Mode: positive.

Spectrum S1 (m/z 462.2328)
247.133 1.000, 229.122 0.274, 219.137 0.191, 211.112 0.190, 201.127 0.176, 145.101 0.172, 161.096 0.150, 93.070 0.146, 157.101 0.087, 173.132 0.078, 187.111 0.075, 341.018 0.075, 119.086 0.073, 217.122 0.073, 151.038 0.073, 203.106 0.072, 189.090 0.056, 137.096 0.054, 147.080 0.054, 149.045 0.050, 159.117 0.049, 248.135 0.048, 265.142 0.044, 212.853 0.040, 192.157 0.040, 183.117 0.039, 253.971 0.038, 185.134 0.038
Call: C21H36NO10+; most likely C21H32O10 as [M+NH4]+. No structure assigned. Retention time: 4.4 min.
Peak assignments: 93.070 C7H9+; 119.086 C9H11+; 137.096 C9H13O+; 145.101 C11H13+; 147.080 C10H11O+; 149.045 C5H9O5+; 151.038 C8H7O3+; 157.101 C12H13+; 159.117 C12H15+; 161.096 C11H13O+; 173.132 C13H17+; 187.111 C13H15O+; 189.090 C12H13O2+; 201.127 C14H17O+; 203.106 C13H15O2+; 211.112 C15H15O+; 217.122 C14H17O2+; 219.137 C14H19O2+; 229.122 C15H17O2+; 247.133 C15H19O3+; 265.142 C15H21O4+ loss of C6H15NO6

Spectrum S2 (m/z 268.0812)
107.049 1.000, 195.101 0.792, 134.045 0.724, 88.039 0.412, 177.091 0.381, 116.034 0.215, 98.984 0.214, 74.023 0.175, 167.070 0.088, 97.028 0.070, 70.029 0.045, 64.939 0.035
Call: C12H14NO6+; most likely C12H13NO6 as [M+H]+. No structure assigned. Class: Carboxylic acids and derivatives. Retention time: 4.1 min.
Peak assignments: 70.029 C3H4NO+ loss of C9H10O5; 74.023 C2H4NO2+ loss of C10H10O4; 88.039 C3H6NO2+ loss of C9H8O4; 97.028 C5H5O2+ loss of C7H9NO4; 107.049 C7H7O+ loss of C5H7NO5; 116.034 C4H6NO3+ loss of C8H8O3; 134.045 C4H8NO4+ loss of C8H6O2; 167.070 C9H11O3+ loss of C3H3NO3; 177.091 C11H13O2+ loss of CHNO4
Chance of each structure for C12H13NO6 [M+H]+: 0.16 2-[[2-(4-hydroxyphenyl)acetyl]amino]butanedioic acid, O=C(O)CC(NC(=O)Cc1ccc(O)cc1)C(=O)O (in silico); 0.84 none of these

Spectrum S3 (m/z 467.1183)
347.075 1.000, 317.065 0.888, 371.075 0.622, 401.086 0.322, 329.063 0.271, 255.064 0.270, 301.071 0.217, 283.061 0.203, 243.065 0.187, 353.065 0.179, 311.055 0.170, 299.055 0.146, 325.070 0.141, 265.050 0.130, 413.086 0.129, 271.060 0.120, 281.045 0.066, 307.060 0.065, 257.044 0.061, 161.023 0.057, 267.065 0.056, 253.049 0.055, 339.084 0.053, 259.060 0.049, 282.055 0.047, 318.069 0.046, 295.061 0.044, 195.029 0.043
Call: C21H23O12+; most likely C21H22O12 as [M+H]+. No structure assigned. Retention time: 4.7 min.
Peak assignments: 161.023 C9H5O3+; 195.029 C9H7O5+; 243.065 C14H11O4+; 253.049 C15H9O4+; 255.064 C15H11O4+; 257.044 C14H9O5+; 259.060 C14H11O5+; 267.065 C16H11O4+; 271.060 C15H11O5+ loss of C6H12O7; 299.055 C16H11O6+ loss of C5H12O6; 301.071 C16H13O6+ loss of C5H10O6; 307.060 C18H11O5+ loss of C3H12O7; 317.065 C16H13O7+ loss of C5H10O5; 325.070 C18H13O6+ loss of C3H10O6; 339.084 C19H15O6+ loss of C2H8O6; 347.075 C17H15O8+ loss of C4H8O4; 353.065 C19H13O7+ loss of C2H10O5; 371.075 C19H15O8+ loss of C2H8O4; 401.086 C20H17O9+ loss of CH6O3; 413.086 C21H17O9+ loss of 3 H2O
Chance of each structure for C21H22O12 [M+H]+: 0.07 O=C1c2c(cc(O)c(C3OC(CO)C(O)C(O)C3O)c2O)OC(c2ccc(O)c(O)c2)C1O; 0.06 O=C(O)C1CC23CC(O)(O1)C(=O)C=C2c1ccc(O)c(C2OC(CO)C(O)C(O)C2O)c1O3; 0.03 Xeractinol, O=C1c2c(cc(O)c(C3OC(CO)C(O)C(O)C3O)c2O)OC(c2cc(O)cc(O)c2)C1O; 0.84 none of these

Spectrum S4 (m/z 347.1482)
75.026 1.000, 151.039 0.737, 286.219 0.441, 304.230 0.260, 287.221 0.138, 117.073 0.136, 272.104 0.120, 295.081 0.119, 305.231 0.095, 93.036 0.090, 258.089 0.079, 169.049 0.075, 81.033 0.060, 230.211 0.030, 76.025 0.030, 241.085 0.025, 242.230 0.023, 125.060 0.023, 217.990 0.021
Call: Not annotated. Retention time: 4.6 min.

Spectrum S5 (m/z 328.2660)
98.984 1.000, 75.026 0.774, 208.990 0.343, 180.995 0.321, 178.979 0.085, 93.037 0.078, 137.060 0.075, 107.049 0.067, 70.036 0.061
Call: Unknown. Retention time: 3.9 min.

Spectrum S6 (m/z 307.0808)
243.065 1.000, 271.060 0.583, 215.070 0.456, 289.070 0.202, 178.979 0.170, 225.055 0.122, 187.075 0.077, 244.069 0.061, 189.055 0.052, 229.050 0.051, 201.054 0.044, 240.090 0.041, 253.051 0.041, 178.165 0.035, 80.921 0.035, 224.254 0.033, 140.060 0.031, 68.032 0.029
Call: The ion is C15H15O7+. Retention time: 4.1 min.
Peak assignments: 187.075 C12H11O2+ loss of C3H4O5; 189.055 C11H9O3+ loss of C4H6O4; 201.054 C12H9O3+ loss of C3H6O4; 215.070 C13H11O3+ loss of C2H4O4; 225.055 C14H9O3+ loss of CH6O4; 229.050 C13H9O4+ loss of C2H6O3; 243.065 C14H11O4+ loss of CH2O2 + H2O; 271.060 C15H11O5+ loss of 2 H2O; 289.070 C15H13O6+ loss of H2O

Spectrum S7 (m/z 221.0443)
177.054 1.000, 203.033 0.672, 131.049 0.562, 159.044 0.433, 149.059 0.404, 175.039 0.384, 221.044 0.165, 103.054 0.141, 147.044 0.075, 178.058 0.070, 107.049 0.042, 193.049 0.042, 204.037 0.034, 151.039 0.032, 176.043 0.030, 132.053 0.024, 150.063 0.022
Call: The ion is C11H9O5+. Retention time: 4.8 min.
Peak assignments: 103.054 C8H7+ loss of C3H2O5; 107.049 C7H7O+ loss of C4H2O4; 131.049 C9H7O+ loss of C2H2O4; 147.044 C9H7O2+ loss of C2H2O3; 149.059 C9H9O2+ loss of C2O3; 159.044 C10H7O2+ loss of CH2O3; 175.039 C10H7O3+ loss of CH2O2; 177.054 C10H9O3+ loss of CO2; 193.049 C10H9O4+ loss of CO; 203.033 C11H7O4+ loss of H2O; 221.044 C11H9O5+ (precursor)

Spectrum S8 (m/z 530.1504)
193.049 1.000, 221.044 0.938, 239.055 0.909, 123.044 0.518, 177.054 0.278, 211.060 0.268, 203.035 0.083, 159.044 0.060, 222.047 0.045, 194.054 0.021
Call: Tentative composition C22H28NO14+. This ion alone may not settle the call. Retention time: 4.8 min.
Peak assignments: 123.044 C7H7O2+; 159.044 C10H7O2+; 177.054 C10H9O3+; 193.049 C10H9O4+; 203.035 C11H7O4+; 211.060 C10H11O5+; 221.044 C11H9O5+; 239.055 C11H11O6+

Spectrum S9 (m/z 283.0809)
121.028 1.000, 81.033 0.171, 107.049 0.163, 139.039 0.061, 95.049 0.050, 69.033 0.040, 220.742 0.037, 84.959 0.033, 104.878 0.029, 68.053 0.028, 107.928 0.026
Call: The ion is C13H15O7+. Retention time: 3.9 min.
Peak assignments: 81.033 C5H5O+; 95.049 C6H7O+ loss of C7H8O6; 107.049 C7H7O+ loss of C6H8O6; 121.028 C7H5O2+ loss of C6H10O5; 139.039 C7H7O3+ loss of C6H8O4

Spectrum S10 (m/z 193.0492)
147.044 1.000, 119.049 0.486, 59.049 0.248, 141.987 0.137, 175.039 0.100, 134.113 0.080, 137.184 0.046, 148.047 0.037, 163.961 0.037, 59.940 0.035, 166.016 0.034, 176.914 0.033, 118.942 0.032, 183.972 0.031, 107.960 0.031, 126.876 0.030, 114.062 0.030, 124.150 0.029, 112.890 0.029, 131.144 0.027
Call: The ion is C10H9O4+. This ion alone may not settle the call. Retention time: 3.7 min.
Peak assignments: 119.049 C8H7O+ loss of C2H2O3; 147.044 C9H7O2+ loss of CH2O2; 175.039 C10H7O3+ loss of H2O

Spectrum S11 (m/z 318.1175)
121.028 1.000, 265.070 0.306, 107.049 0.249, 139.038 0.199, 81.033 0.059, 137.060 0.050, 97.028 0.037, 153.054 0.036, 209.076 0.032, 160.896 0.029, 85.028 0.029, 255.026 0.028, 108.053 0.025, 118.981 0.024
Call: C13H20NO8+; most likely C13H16O8 as [M+NH4]+. No structure assigned. Retention time: 3.8 min.
Peak assignments: 81.033 C5H5O+; 107.049 C7H7O+; 121.028 C7H5O2+ loss of C6H15NO6; 137.060 C8H9O2+ loss of C5H11NO6; 139.038 C7H7O3+ loss of C6H13NO5; 265.070 C13H13O6+ loss of 2 H2O + NH3

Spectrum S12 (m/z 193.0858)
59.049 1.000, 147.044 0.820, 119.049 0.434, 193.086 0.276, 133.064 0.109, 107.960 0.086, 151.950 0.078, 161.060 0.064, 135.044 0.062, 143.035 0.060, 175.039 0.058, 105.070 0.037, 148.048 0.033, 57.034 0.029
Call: The ion is C11H13O3+. Retention time: 4.1 min.
Peak assignments: 59.049 C3H7O+ loss of C8H6O2; 119.049 C8H7O+ loss of C3H6O2; 133.064 C9H9O+ loss of C2H4O2; 135.044 C8H7O2+ loss of C3H6O; 147.044 C9H7O2+ loss of C2H6O; 161.060 C10H9O2+ loss of CH4O; 193.086 C11H13O3+ (precursor)

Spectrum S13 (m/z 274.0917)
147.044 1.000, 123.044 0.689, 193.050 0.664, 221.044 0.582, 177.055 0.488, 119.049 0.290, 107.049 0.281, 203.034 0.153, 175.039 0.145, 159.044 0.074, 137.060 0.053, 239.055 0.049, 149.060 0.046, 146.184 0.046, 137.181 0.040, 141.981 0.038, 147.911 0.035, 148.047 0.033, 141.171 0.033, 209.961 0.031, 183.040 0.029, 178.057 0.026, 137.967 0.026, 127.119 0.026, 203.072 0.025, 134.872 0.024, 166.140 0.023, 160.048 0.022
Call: C11H16NO7+; most likely C11H12O7 as [M+NH4]+. No structure assigned. Retention time: 4.5 min.
Peak assignments: 107.049 C7H7O+ loss of C4H9NO6; 119.049 C8H7O+ loss of C3H9NO6; 123.044 C7H7O2+ loss of C4H9NO5; 137.060 C8H9O2+ loss of C3H7NO5; 147.044 C9H7O2+ loss of C2H9NO5; 149.060 C9H9O2+ loss of C2H7NO5; 159.044 C10H7O2+ loss of CH9NO5; 175.039 C10H7O3+ loss of CH9NO4; 177.055 C10H9O3+ loss of CH7NO4; 193.050 C10H9O4+ loss of CH7NO3; 203.034 C11H7O4+ loss of H9NO3; 221.044 C11H9O5+ loss of 2 H2O + NH3; 239.055 C11H11O6+ loss of H2O + NH3
Chance of each structure for C11H12O7 [M+NH4]+: 0.23 2-[(3,4-dihydroxyphenyl)methyl]-2-hydroxybutanedioic acid, O=C(O)CC(O)(Cc1ccc(O)c(O)c1)C(=O)O; 0.77 none of these

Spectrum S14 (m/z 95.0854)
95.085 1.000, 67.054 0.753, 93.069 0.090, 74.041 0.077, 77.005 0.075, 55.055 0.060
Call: The ion is C7H11+. Retention time: 3.7 min.
Peak assignments: 55.055 C4H7+ loss of C3H4; 67.054 C5H7+ loss of C2H4; 95.085 C7H11+ (precursor)

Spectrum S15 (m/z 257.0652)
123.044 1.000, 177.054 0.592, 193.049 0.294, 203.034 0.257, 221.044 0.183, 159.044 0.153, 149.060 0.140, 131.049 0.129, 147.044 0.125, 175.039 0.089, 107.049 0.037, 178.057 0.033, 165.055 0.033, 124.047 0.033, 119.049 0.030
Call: The ion is C11H13O7+. Retention time: 4.7 min.
Peak assignments: 123.044 C7H7O2+ loss of C4H6O5; 131.049 C9H7O+ loss of C2H6O6; 147.044 C9H7O2+ loss of C2H6O5; 149.060 C9H9O2+ loss of C2H4O5; 159.044 C10H7O2+ loss of CH6O5; 175.039 C10H7O3+ loss of CH6O4; 177.054 C10H9O3+ loss of CH4O4; 193.049 C10H9O4+ loss of CH2O2 + H2O; 203.034 C11H7O4+ loss of 3 H2O; 221.044 C11H9O5+ loss of 2 H2O

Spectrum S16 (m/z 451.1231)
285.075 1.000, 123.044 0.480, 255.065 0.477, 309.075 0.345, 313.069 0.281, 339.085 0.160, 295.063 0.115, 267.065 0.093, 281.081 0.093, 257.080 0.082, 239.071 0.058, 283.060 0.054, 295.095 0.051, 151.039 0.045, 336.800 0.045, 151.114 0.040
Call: C21H23O11+; most likely C21H22O11 as [M+H]+. No structure assigned. Retention time: 4.4 min.
Peak assignments: 123.044 C7H7O2+; 151.039 C8H7O3+; 239.071 C15H11O3+; 255.065 C15H11O4+ loss of C6H12O7; 257.080 C15H13O4+ loss of C6H10O7; 267.065 C16H11O4+ loss of C5H12O7; 281.081 C17H13O4+ loss of C4H10O7; 283.060 C16H11O5+ loss of C5H12O6; 285.075 C16H13O5+ loss of C5H10O6; 309.075 C18H13O5+ loss of C3H10O6; 313.069 C17H13O6+ loss of C4H10O5; 339.085 C19H15O6+ loss of C2H8O5
Chance of each structure for C21H22O11 [M+H]+: 0.07 O=C1CCc2cc(O)c(O)cc2Oc2cc(O)c(C3OC(CO)C(O)C(O)C3O)c(O)c21; 0.06 O=C1c2ccc(O)c(C3OC(CO)C(O)C(O)C3O)c2OC1(O)Cc1ccc(O)c(O)c1 (in silico); 0.06 Macrocarposide, O=C1c2c(cc(O)c(C3OC(CO)C(O)C(O)C3O)c2O)OCC1c1ccc(O)cc1O; 0.03 O=C1c2c(O)cc(O)cc2C(O)(C2OC(CO)C(O)C(O)C2O)c2cc(CO)cc(O)c21; 0.78 none of these

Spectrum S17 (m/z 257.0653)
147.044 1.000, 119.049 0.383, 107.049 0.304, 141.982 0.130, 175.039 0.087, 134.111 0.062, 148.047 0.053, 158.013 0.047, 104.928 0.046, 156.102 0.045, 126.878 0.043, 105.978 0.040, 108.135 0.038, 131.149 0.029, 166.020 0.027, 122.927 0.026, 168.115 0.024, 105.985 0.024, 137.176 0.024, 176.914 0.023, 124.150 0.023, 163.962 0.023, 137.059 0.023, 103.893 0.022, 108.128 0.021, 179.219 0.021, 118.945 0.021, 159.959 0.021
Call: The ion is C11H13O7+. This ion alone may not settle the call. Retention time: 3.8 min.
Peak assignments: 107.049 C7H7O+ loss of C4H6O6; 119.049 C8H7O+ loss of C3H6O6; 147.044 C9H7O2+ loss of C2H6O5; 175.039 C10H7O3+ loss of CH6O4

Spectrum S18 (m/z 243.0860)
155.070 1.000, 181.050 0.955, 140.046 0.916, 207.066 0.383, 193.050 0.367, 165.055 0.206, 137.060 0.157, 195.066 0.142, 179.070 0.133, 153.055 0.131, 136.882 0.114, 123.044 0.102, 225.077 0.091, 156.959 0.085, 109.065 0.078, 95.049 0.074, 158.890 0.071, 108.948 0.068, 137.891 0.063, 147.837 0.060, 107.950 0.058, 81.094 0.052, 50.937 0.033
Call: C11H15O6+; most likely C11H14O6 as [M+H]+. No structure assigned. Class: Organooxygen compounds. Retention time: 4.0 min.
Peak assignments: 95.049 C6H7O+ loss of C5H8O5; 109.065 C7H9O+ loss of C4H6O5; 123.044 C7H7O2+ loss of C4H8O4; 137.060 C8H9O2+ loss of C3H6O4; 140.046 C7H8O3+•; 153.055 C8H9O3+ loss of C3H6O3; 155.070 C8H11O3+ loss of C3H4O3; 165.055 C9H9O3+ loss of C2H6O3; 179.070 C10H11O3+ loss of CH2O2 + H2O; 181.050 C9H9O4+ loss of C2H6O2; 193.050 C10H9O4+ loss of CH6O2; 195.066 C10H11O4+ loss of CH4O2; 207.066 C11H11O4+ loss of 2 H2O
Chance of each structure for C11H14O6 [M+H]+: 0.48 2,3-dihydroxy-1-(4-hydroxy-3,5-dimethoxyphenyl)propan-1-one, COc1cc(C(=O)C(O)CO)cc(OC)c1O; 0.04 methyl 2-hydroxy-2-(4-hydroxy-3,5-dimethoxyphenyl)acetate, COC(=O)C(O)c1cc(OC)c(O)c(OC)c1; 0.48 none of these

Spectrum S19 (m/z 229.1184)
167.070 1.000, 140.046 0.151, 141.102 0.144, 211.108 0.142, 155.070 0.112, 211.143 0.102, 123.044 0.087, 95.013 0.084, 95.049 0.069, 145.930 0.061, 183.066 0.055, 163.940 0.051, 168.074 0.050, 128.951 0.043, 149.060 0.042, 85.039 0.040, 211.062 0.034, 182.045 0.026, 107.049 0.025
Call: Tentative composition C10H17N2O4+. Retention time: 3.9 min.
Peak assignments: 95.013 C5H3O2+ loss of C5H14N2O2; 95.049 C6H7O+ loss of C4H10N2O3; 123.044 C7H7O2+ loss of C3H10N2O2; 140.046 C7H8O3+•; 141.102 C7H13N2O+ loss of C3H4O3; 149.060 C9H9O2+ loss of CH8N2O2; 155.070 C8H11O3+ loss of C2H6N2O; 167.070 C9H11O3+ loss of CH6N2O; 183.066 C9H11O4+ loss of CH6N2; 211.108 C10H15N2O3+ loss of H2O

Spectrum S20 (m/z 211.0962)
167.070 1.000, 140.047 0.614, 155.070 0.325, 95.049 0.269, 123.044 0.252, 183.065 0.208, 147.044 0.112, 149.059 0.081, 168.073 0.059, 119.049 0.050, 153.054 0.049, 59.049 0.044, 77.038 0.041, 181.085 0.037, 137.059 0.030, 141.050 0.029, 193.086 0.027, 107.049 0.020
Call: The ion is C11H15O4+. Retention time: 4.2 min.
Peak assignments: 59.049 C3H7O+ loss of C8H8O3; 77.038 C6H5+ loss of C5H10O4; 95.049 C6H7O+ loss of C5H8O3; 119.049 C8H7O+ loss of C3H8O3; 123.044 C7H7O2+ loss of C4H8O2; 140.047 C7H8O3+•; 147.044 C9H7O2+ loss of C2H8O2; 149.059 C9H9O2+ loss of C2H6O2; 153.054 C8H9O3+ loss of C3H6O; 155.070 C8H11O3+ loss of C3H4O; 167.070 C9H11O3+ loss of C2H4O; 183.065 C9H11O4+ loss of C2H4

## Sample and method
Listed for the study as a whole: Aspergillaceae sp., Meruliaceae sp.
MS platform: Q Exactive Plus
Sample: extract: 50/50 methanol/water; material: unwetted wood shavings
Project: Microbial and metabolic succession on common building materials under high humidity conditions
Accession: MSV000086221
